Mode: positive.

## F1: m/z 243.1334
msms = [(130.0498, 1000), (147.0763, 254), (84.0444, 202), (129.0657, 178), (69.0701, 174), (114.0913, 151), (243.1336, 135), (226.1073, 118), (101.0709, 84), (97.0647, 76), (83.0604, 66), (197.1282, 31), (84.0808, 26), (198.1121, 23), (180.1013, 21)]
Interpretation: Likely formula C11H18N2O4 ([M+H]+, ion C11H19N2O4+). Likely class: Carboxylic acids and derivatives. (p = 0.74). Retention time: 93 s.
Assigned peaks: m/z 69.0701 C5H9+; m/z 83.0604 C4H7N2+; m/z 84.0444 C4H6NO+; m/z 97.0647 C6H9O+; m/z 101.0709 C4H9N2O+; m/z 114.0913 C6H12NO+; m/z 129.0657 C5H9N2O2+; m/z 130.0498 C5H8NO3+; m/z 147.0763 C5H11N2O3+ (loss of C6H8O); m/z 226.1073 C11H16NO4+ (loss of NH3); m/z 243.1336 C11H19N2O4+ (precursor)

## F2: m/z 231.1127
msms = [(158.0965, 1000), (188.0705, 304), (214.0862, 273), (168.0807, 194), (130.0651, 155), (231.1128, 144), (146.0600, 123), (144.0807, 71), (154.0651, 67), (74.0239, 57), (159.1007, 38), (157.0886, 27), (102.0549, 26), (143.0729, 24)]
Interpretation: Level 2: Tetrahydroharman-3-carboxylic acid | C13H14N2O2 | [M+H]+ | CC1NC(C(=O)O)Cc2c1[nH]c1ccccc21. (Alkaloids and derivatives > Harmala alkaloids). Retention time: 111 s.
Assigned peaks: m/z 74.0239 C2H4NO2+; m/z 102.0549 C4H8NO2+; m/z 130.0651 C9H8N+ indolylmethyl (quinolinium); m/z 144.0807 C10H10N+ (loss of C3H5NO2); m/z 146.0600 C9H8NO+ (loss of C4H7NO); m/z 154.0651 C11H8N+ (loss of C2H7NO2); m/z 158.0965 C11H12N+ (loss of C2H3NO2); m/z 168.0807 C12H10N+ (loss of CH5NO2); m/z 188.0705 C11H10NO2+ (loss of C2H5N); m/z 214.0862 C13H12NO2+ (loss of NH3); m/z 231.1128 C13H15N2O2+ (precursor)

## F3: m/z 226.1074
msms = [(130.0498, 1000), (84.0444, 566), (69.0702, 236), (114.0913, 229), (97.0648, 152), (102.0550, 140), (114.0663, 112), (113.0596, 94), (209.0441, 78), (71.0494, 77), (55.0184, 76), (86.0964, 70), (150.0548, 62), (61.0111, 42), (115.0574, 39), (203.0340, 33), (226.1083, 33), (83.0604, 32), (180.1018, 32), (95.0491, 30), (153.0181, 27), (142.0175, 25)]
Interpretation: The ion is C11H16NO4+. Likely class: Carboxylic acids and derivatives. (p = 0.99). Retention time: 104 s.
Assigned peaks: m/z 55.0184 C3H3O+; m/z 69.0702 C5H9+; m/z 71.0494 C4H7O+; m/z 84.0444 C4H6NO+; m/z 86.0964 C5H12N+; m/z 97.0648 C6H9O+; m/z 102.0550 C4H8NO2+; m/z 113.0596 C6H9O2+; m/z 114.0913 C6H12NO+; m/z 130.0498 C5H8NO3+ (loss of C6H8O); m/z 150.0548 C8H8NO2+ (loss of C3H8O2); m/z 226.1083 C11H16NO4+ (precursor)

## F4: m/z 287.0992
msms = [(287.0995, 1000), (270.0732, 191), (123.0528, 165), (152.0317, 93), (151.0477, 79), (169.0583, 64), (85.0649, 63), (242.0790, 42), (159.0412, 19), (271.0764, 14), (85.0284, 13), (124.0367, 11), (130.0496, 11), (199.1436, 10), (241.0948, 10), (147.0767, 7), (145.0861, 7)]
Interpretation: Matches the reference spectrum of Phenylacetylglutamine. Formula C13H16N2O4, ion [M+Na]+, structure O=C(O)C(CCC(N)=O)NC(=O)Cc1ccccc1. Regioisomers cannot be ruled out by MS2. (Organic acids and derivatives > Carboxylic acids and derivatives). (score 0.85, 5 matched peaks). Retention time: 88 s.
Assigned peaks: m/z 123.0528 C4H8N2NaO+; m/z 151.0477 C5H8N2NaO2+; m/z 152.0317 C5H7NNaO3+; m/z 169.0583 C5H10N2NaO3+; m/z 270.0732 C13H13NNaO4+ (loss of NH3); m/z 287.0995 C13H16N2NaO4+ (precursor)

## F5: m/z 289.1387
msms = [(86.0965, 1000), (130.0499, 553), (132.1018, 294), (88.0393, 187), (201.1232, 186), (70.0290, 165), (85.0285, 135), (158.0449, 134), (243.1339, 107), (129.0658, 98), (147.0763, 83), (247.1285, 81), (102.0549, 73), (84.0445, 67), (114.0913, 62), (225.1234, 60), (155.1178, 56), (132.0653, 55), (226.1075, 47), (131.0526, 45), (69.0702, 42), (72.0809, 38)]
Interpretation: Likely formula C12H20N2O6 ([M+H]+, ion C12H21N2O6+). Likely class: Carboxylic acids and derivatives. (p = 0.99). Retention time: 110 s.
Assigned peaks: m/z 69.0702 C5H9+; m/z 70.0290 C3H4NO+; m/z 84.0445 C4H6NO+; m/z 85.0285 C4H5O2+; m/z 86.0965 C5H12N+; m/z 88.0393 C3H6NO2+; m/z 102.0549 C4H8NO2+; m/z 114.0913 C6H12NO+; m/z 129.0658 C5H9N2O2+; m/z 130.0499 C5H8NO3+; m/z 132.0653 C5H10NO3+; m/z 132.1018 C6H14NO2+; m/z 147.0763 C5H11N2O3+; m/z 155.1178 C8H15N2O+; m/z 158.0449 C6H8NO4+; m/z 201.1232 C9H17N2O3+ (loss of C3H4O3); m/z 225.1234 C11H17N2O3+ (loss of CH2O2 + H2O); m/z 226.1075 C11H16NO4+ (loss of CH5NO2); m/z 243.1339 C11H19N2O4+ (loss of CH2O2); m/z 247.1285 C10H19N2O5+ (loss of C2H2O)

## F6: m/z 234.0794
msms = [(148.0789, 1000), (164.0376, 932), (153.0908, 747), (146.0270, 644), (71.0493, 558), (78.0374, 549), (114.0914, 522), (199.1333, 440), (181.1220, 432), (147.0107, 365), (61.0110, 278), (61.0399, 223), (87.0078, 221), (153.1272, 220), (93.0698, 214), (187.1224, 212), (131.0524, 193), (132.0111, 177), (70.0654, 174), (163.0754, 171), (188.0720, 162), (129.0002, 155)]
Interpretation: Likely formula C9H15NO4S ([M+H]+, ion C9H16NO4S+). (p = 0.93). Retention time: 109 s.
Possible structures for C9H15NO4S [M+H]+ (probability): CC(C)C(=O)NCCSC(=O)CC(=O)O (0.19); something else (0.81)
Assigned peaks: m/z 61.0110 C2H5S+; m/z 70.0654 C4H8N+; m/z 71.0493 C4H7O+; m/z 78.0374 C2H8NS+; m/z 87.0078 C3H3O3+; m/z 93.0698 C7H9+; m/z 114.0914 C6H12NO+; m/z 129.0002 C5H5O2S+; m/z 131.0524 C6H11OS+; m/z 132.0111 C4H6NO2S+; m/z 146.0270 C5H8NO2S+ (loss of C4H8O2); m/z 147.0107 C5H7O3S+ (loss of C4H9NO); m/z 148.0789 C6H14NOS+ (loss of C3H2O3); m/z 153.0908 C9H13O2+ (loss of H3NO2S); m/z 164.0376 C5H10NO3S+ (loss of C4H6O)

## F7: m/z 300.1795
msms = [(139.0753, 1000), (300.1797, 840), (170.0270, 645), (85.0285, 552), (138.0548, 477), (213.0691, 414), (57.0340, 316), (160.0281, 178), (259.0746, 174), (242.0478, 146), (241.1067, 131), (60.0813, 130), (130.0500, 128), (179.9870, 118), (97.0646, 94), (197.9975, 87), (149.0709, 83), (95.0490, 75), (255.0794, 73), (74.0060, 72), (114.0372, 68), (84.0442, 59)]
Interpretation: Fragments are those of a acylcarnitine. Mass fits CAR 8:2;O, C15H25NO5, as [M+H]+. Retention time: 106 s.
Assigned peaks: m/z 57.0340 C3H5O+; m/z 60.0813 C3H10N+; m/z 84.0442 C4H6NO+; m/z 85.0285 C4H5O2+; m/z 95.0490 C6H7O+; m/z 97.0646 C6H9O+; m/z 130.0500 C5H8NO3+; m/z 138.0548 C7H8NO2+; m/z 139.0753 C8H11O2+; m/z 241.1067 C12H17O5+ (loss of C3H9N); m/z 300.1797 C15H26NO5+ (precursor)

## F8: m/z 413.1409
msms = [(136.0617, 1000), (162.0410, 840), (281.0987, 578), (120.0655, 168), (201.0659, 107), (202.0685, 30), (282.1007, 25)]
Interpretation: C15H20N6O8, seen as [M+H]+. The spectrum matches N6-Threonylcarbamoyladenosine, CC(O)C(NC(=O)Nc1ncnc2c1ncn2C1OC(CO)C(O)C1O)C(=O)O (MSI level 2). Stereochemistry is not determined. Compound class: Purine nucleosides. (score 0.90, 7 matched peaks). Retention time: 100 s.
Assigned peaks: m/z 120.0655 C4H10NO3+ (*NC(C(=O)O)C(C)O); m/z 136.0617 C5H6N5+ protonated adenine; m/z 162.0410 C6H4N5O+; m/z 281.0987 C10H13N6O4+ (*n1cnc2c(NC(=O)NC(C(=O)O)C(C)O)ncnc21)

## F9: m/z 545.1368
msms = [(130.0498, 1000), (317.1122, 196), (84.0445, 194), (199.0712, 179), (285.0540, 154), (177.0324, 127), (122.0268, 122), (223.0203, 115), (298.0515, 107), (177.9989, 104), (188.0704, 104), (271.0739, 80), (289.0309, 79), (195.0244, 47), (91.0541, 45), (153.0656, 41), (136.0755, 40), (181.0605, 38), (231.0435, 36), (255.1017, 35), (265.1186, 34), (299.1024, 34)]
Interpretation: Likely formula C21H28N4O9S2 ([M+H]+, ion C21H29N4O9S2+). Likely class: Carboxylic acids and derivatives. (p = 0.97). Retention time: 108 s.
Possible structures for C21H28N4O9S2 [M+H]+ (probability): NC(CSSCC(NC(=O)CCC(NC(=O)Cc1ccccc1)C(=O)O)C(=O)NCC(=O)O)C(=O)O (in silico) (0.20); something else (0.80)
Assigned peaks: m/z 84.0445 C4H6NO+; m/z 91.0541 C7H7+; m/z 122.0268 C3H8NO2S+; m/z 130.0498 C5H8NO3+; m/z 153.0656 C7H9N2O2+; m/z 188.0704 C11H10NO2+; m/z 195.0244 C4H7N2O7+; m/z 199.0712 C8H11N2O4+; m/z 298.0515 C8H16N3O5S2+

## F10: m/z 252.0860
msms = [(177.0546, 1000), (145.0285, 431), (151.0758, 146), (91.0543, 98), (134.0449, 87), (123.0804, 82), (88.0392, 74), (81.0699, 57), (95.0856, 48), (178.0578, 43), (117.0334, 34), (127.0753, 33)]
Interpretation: The ion is C12H14NO5+. (p = 1.00). Retention time: 112 s.
Assigned peaks: m/z 81.0699 C6H9+; m/z 88.0392 C3H6NO2+; m/z 91.0543 C7H7+; m/z 95.0856 C7H11+; m/z 123.0804 C8H11O+; m/z 134.0449 C4H8NO4+; m/z 145.0285 C9H5O2+; m/z 151.0758 C9H11O2+; m/z 177.0546 C10H9O3+ (loss of C2H5NO2)

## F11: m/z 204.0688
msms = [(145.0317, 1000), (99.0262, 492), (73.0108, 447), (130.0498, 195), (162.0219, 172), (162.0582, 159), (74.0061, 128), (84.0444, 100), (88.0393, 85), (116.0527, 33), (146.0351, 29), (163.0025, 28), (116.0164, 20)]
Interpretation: The ion is C8H14NO3S+. Likely class: Carboxylic acids and derivatives. (p = 1.00). Retention time: 105 s.
Assigned peaks: m/z 73.0108 C3H5S+; m/z 74.0061 C2H4NS+; m/z 84.0444 C4H6NO+; m/z 88.0393 C3H6NO2+; m/z 99.0262 C5H7S+; m/z 130.0498 C5H8NO3+ (loss of C3H6S); m/z 145.0317 C6H9O2S+ (loss of C2H5NO); m/z 162.0219 C5H8NO3S+ (loss of C3H6); m/z 162.0582 C6H12NO2S+ (loss of C2H2O)

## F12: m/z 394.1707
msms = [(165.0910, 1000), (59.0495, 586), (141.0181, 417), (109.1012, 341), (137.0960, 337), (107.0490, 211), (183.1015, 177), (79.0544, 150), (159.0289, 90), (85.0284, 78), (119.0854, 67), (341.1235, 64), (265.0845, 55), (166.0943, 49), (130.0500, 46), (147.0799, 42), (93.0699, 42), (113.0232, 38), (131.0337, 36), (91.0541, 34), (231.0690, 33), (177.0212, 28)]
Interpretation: Likely formula C16H24O10 ([M+NH4]+, ion C16H28NO10+). (p = 0.99). Retention time: 102 s.
Assigned peaks: m/z 59.0495 C3H7O+; m/z 79.0544 C6H7+; m/z 85.0284 C4H5O2+; m/z 93.0699 C7H9+; m/z 107.0490 C7H7O+; m/z 109.1012 C8H13+; m/z 119.0854 C9H11+; m/z 137.0960 C9H13O+; m/z 141.0181 C6H5O4+; m/z 147.0799 C10H11O+; m/z 159.0289 C6H7O5+; m/z 165.0910 C10H13O2+; m/z 183.1015 C10H15O3+; m/z 341.1235 C16H21O8+ (loss of 2 H2O + NH3)

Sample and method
Organism or sample type: Homo sapiens
MS platform: Q Exactive
Preparation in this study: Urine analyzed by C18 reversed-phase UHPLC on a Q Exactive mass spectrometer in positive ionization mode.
Method: C18 RP-UHPLC positive mode, Q Exactive
Clinical group: healthy
Material: urine
Data set: SEED Grants - - Urine
Repository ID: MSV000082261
